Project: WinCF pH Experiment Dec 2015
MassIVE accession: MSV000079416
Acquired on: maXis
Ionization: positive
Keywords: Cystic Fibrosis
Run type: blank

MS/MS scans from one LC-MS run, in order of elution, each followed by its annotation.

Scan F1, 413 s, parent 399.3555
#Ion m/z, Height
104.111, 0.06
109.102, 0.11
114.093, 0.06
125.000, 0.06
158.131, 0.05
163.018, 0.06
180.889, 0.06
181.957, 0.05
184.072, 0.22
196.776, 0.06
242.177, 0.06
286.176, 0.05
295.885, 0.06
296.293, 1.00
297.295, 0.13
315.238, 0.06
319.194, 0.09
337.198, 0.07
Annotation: C23H47N2O3+; most likely C23H46N2O3 as [M+H]+. No structure assigned.
Peak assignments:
296.293 C19H38NO+ loss of C4H9NO2
Possible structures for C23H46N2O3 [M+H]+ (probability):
pendecamaine, CCCCCCCCCCCCCCCC(=O)NCCC[N+](C)(C)CC(=O)[O-], p=50%
none of these, p=50%

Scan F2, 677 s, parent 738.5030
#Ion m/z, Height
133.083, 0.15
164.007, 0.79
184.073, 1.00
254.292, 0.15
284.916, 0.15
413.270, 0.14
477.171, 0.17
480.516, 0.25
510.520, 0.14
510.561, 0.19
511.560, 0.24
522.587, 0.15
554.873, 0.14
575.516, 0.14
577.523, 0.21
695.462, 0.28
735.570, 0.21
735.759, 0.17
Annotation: Level 4: C41H73NO8P+.
Peak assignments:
413.270 C26H37O4+
510.520 C33H68NO2+
577.523 C40H67NO+•
695.462 C39H68O8P+ loss of C2H5N

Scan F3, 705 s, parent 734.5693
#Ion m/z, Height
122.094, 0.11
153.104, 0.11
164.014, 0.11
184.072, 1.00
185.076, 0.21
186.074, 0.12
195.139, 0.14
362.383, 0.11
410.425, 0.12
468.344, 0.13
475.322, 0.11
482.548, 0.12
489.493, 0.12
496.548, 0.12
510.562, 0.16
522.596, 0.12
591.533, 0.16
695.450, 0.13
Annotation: Lipid: PC 32:0 (C40H80NO8P, [M+H]+). Sum composition; the individual chains are not resolved.
Peak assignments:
468.344 C23H51NO6P+
510.562 C34H72NO+
522.596 C36H76N+
591.533 C38H71O4+ loss of C2H10NO4P

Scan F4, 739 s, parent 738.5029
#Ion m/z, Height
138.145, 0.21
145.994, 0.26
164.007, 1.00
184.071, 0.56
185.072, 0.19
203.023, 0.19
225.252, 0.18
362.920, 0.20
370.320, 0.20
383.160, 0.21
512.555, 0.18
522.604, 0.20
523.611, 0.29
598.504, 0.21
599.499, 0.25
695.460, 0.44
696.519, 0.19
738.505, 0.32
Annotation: The ion is best explained as C41H73NO8P+.
Peak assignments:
599.499 C39H67O4+ loss of C2H6NO4P
695.460 C39H68O8P+ loss of C2H5N
738.505 precursor

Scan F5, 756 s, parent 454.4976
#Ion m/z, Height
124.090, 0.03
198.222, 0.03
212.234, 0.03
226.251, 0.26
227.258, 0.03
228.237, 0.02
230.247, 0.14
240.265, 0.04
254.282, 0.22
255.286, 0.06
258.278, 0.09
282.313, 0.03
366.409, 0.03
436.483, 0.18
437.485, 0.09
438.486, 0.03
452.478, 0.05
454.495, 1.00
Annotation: C30H64NO+; most likely C30H63NO as [M+H]+. No structure assigned.
Peak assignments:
198.222 C13H28N+
226.251 C15H32N+
230.247 C14H32NO+
254.282 C17H36N+
258.278 C16H36NO+ loss of C14H28
282.313 C19H40N+ loss of C11H24O
366.409 C25H52N+ loss of C5H12O
436.483 C30H62N+ loss of H2O
454.495 precursor
Possible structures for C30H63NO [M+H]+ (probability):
N-tetradecylhexadecan-1-amine oxide, CCCCCCCCCCCCCCCC[NH+]([O-])CCCCCCCCCCCCCC, p=27%
CCCCCCCCCCCCCCCCCC[NH+]([O-])CCCCCCCCCCCC (in silico), p=3%
none of these, p=70%
